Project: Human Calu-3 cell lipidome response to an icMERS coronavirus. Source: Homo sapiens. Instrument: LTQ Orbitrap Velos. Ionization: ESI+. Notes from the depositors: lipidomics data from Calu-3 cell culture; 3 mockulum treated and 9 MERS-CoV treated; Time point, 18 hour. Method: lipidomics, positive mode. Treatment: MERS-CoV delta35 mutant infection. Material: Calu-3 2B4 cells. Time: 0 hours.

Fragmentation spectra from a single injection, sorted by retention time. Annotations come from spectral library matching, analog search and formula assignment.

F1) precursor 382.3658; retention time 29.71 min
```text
95.0850,112 C7H11+
97.1006,105 C7H13+
109.1008,160 C8H13+
111.1164,161 C8H15+
123.1164,100 C9H15+
137.1322,92 C10H17+
151.1478,118 C11H19+
350.3406,999 C23H44NO+
354.3717,182 C23H48NO+
382.3669,606 precursor
```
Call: Ion formula C24H48NO2+; adduct and structure open. Confidence 0.99.

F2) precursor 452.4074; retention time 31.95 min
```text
95.0850,187 C7H11+
97.1006,394 C7H13+
109.1007,430 C8H13+
111.1164,388 C8H15+
123.1163,169 C9H15+
125.1320,172 C9H17+
137.0957,428 C9H13O+
155.1062,999 C9H15O2+
420.3824,220 C27H50NO2+
452.4088,697 precursor
```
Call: Best ion formula, uncertain: C28H54NO3+. Confidence 0.90.

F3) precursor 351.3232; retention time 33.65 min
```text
95.0851,228 C7H11+
109.1008,289 C8H13+
123.1164,318 C9H15+
137.1321,459 C10H17+
141.0907,266 C8H13O2+
151.1476,183 C11H19+
165.1270,208 C11H17O+
183.1375,737 C11H19O2+
333.3142,563 C23H41O+
351.3241,999 precursor
```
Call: Ion formula C23H43O2+; adduct and structure open. Confidence 0.98.

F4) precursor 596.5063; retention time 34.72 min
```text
97.1007,128 C7H13+
112.8728,44
128.9538,82
133.0856,999
177.1116,255
235.8289,42
465.9272,41
557.3693,45
```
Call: Likely formula C32H66O8 ([M+NH4]+, ion C32H70NO8+). Class: Organooxygen compounds. Confidence 0.95.
Structure candidates for C32H66O8 [M+NH4]+, most likely first: CCCCCCCCCCCCCCCCCCOCCOCCOCCOCCOCCOCCOCCO 46% | none of these 54%

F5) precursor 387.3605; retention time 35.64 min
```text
95.0849,75 C7H11+
109.1008,55 C8H13+
135.1165,50 C10H15+
149.1322,65 C11H17+
175.1481,56 C13H19+
233.2258,56 C17H29+
275.2359,61 C19H31O+
287.2726,100 C21H35+
369.3492,83 C27H45+
387.3606,999 precursor
```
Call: Ion formula C27H47O+; adduct and structure open. Class: Steroids and steroid derivatives. Confidence 1.00.

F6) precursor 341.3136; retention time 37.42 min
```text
97.1007,30 C7H13+
126.0910,45 C7H12NO+
250.2523,100 C17H32N+
282.2782,655 C18H36NO+
292.2626,198 C19H34NO+
310.2733,59 C19H36NO2+
323.3049,105 C20H39N2O+
341.3152,999 precursor
```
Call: Likely formula C20H40N2O2 ([M+H]+, ion C20H41N2O2+). Confidence 0.92.

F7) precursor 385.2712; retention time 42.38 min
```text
91.0537,993 C7H7+
93.0694,999 C7H9+
95.0849,624 C7H11+
105.0694,805 C8H9+
107.0851,502 C8H11+
117.0694,410 C9H9+
119.0850,722 C9H11+
131.0852,653 C10H11+
133.1008,425 C10H13+
145.1009,448 C11H13+
```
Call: Ion formula C25H37O3+; adduct and structure open. Confidence 1.00.

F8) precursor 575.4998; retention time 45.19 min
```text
95.0850,388 C7H11+
97.1006,130 C7H13+
109.1007,277 C8H13+
121.1008,156 C9H13+
123.1165,180 C9H15+
135.1163,153 C10H15+
137.1321,113 C10H17+
149.1323,89 C11H17+
263.2364,94 C18H31O+
575.5017,999 precursor
```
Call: Ion formula C37H67O4+; adduct and structure open. Class: Glycerolipids. Confidence 0.99.

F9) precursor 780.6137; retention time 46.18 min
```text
184.0729,111 C9H12O4+•
227.2001,980 C14H27O2+
255.2312,999 C16H31O2+
```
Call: Likely formula C42H82O11 ([M+NH4]+, ion C42H86NO11+). Class: Glycerolipids. Confidence 0.96.
Structure candidates for C42H82O11 [M+NH4]+, most likely first: CCCCCCCCCCCCCC(=O)OCCOCCOCCOCCOCCOCCOCCOCCOC(=O)CCCCCCCCCCC (in silico) 21% | none of these 79%

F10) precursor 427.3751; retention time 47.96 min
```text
111.1164,46 C8H15+
121.1008,264 C9H13+
139.1114,698 C9H15O+
149.0957,61 C10H13O+
157.1219,52 C9H17O2+
167.1061,42 C10H15O2+
185.1167,999 C10H17O3+
203.1273,299 C10H19O4+
```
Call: Likely formula C26H50O4 ([M+H]+, ion C26H51O4+). Class: Fatty Acyls. Confidence 0.97.
Structure candidates for C26H50O4 [M+H]+, most likely first: bis (2ethylhexyl) sebacate, CCCCC(CC)COC(=O)CCCCCCCCC(=O)OCC(CC)CCCC 14% | Dioctyl sebacate, CCCCCCCCOC(=O)CCCCCCCCC(=O)OCCCCCCCC 8% | none of these 78%

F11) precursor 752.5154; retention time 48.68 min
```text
146.9814,660 C2H5NaO4P+
184.0728,251
547.4700,356
569.4516,999
693.4433,521 C37H67NaO8P+
752.5167,283 precursor
```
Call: Likely formula C40H76NO8P ([M+Na]+, ion C40H76NNaO8P+). Class: Glycerophospholipids. Confidence 0.99.

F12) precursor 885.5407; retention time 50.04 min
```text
95.0850,53 C7H11+
203.0519,76 C6H12NaO6+
265.0074,66 C6H11NaO8P+
283.0178,999 C6H13NaO9P+
603.5327,100
722.5514,194
723.5551,87
```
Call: Likely formula C45H83O13P ([M+Na]+, ion C45H83NaO13P+). Class: Glycerophospholipids. Confidence 1.00.

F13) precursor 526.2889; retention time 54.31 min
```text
91.0537,160 C7H7+
93.0693,160 C7H9+
95.0849,108 C7H11+
105.0694,126 C8H9+
107.0850,109 C8H11+
119.0851,147 C9H11+
131.0851,131 C10H11+
133.1008,113 C10H13+
145.1008,101 C11H13+
385.2724,999 C25H37O3+
```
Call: lysophosphatidylethanolamine; LPE 22:6; C27H44NO7P; [M+H]+. The chain is known only by its carbons and double bonds.

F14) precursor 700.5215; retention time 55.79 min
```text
95.0849,62 C7H11+
109.1007,41 C8H13+
266.2832,119 C18H36N+
337.2724,999 C21H37O3+
338.2759,41
364.2600,171 C18H39NO4P+
```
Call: Lipid PE O-34:3 (C39H74NO7P, [M+H]+), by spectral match. Sum composition; the individual chains are not resolved. Belongs to ether phosphatidylethanolamine.

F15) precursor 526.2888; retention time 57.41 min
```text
91.0537,144 C7H7+
93.0693,164 C7H9+
95.0849,103 C7H11+
105.0694,118 C8H9+
107.0851,114 C8H11+
119.0851,139 C9H11+
131.0852,138 C10H11+
133.1007,104 C10H13+
145.1009,103 C11H13+
385.2724,999 C25H37O3+
```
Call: Lipid: LPE 22:6 (C27H44NO7P, [M+H]+). Double-bond position and branching are not determined.

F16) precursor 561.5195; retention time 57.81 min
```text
93.0693,156 C7H9+
95.0849,359 C7H11+
97.0642,176 C6H9O+
97.1006,184 C7H13+
107.0851,158 C8H11+
109.1007,236 C8H13+
121.1007,298 C9H13+
135.1164,260 C10H15+
279.2673,999 C19H35O+
561.5226,212 precursor
```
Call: Likely formula C37H68O3 ([M+H]+, ion C37H69O3+). Confidence 0.82.

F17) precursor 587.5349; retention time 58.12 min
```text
93.0693,394 C7H9+
95.0849,999 C7H11+
97.1006,312 C7H13+
107.0850,350 C8H11+
109.1007,653 C8H13+
119.0851,293 C9H11+
121.1008,649 C9H13+
135.1164,475 C10H15+
305.2829,289 C21H37O+
587.5394,447 precursor
```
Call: Best ion formula, uncertain: C39H71O3+. Confidence 0.71.

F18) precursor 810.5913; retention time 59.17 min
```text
146.9816,805 C2H5NaO4P+
184.0729,965
605.5496,377 C39H73O4+
606.5525,89
627.5309,999
628.5342,232
751.5228,717 C41H77NaO8P+
752.5266,177
810.5964,487 precursor
```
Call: Level 4: C44H86NO8P | [M+Na]+.

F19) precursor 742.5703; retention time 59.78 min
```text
95.0851,112 C7H11+
184.0729,377 C5H15NO4P+
266.2836,111 C18H36N+
337.2731,104 C21H37O3+
339.2886,375 C21H39O3+
353.3041,259 C22H41O3+
364.2604,157 C18H39NO4P+
365.3040,141 C23H41O3+
379.3196,999 C24H43O3+
683.4969,88 C39H72O7P+
```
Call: Likely formula C42H80NO7P ([M+H]+, ion C42H81NO7P+). Class: Glycerophospholipids. Confidence 0.93.

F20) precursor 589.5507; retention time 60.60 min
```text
93.0693,301 C7H9+
95.0850,619 C7H11+
97.0642,276 C6H9O+
97.1006,313 C7H13+
107.0850,260 C8H11+
109.1007,426 C8H13+
121.1008,546 C9H13+
135.1164,430 C10H15+
279.2672,420 C19H35O+
307.2986,999 C21H39O+
```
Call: Ion formula C39H73O3+; adduct and structure open. Confidence 0.99.
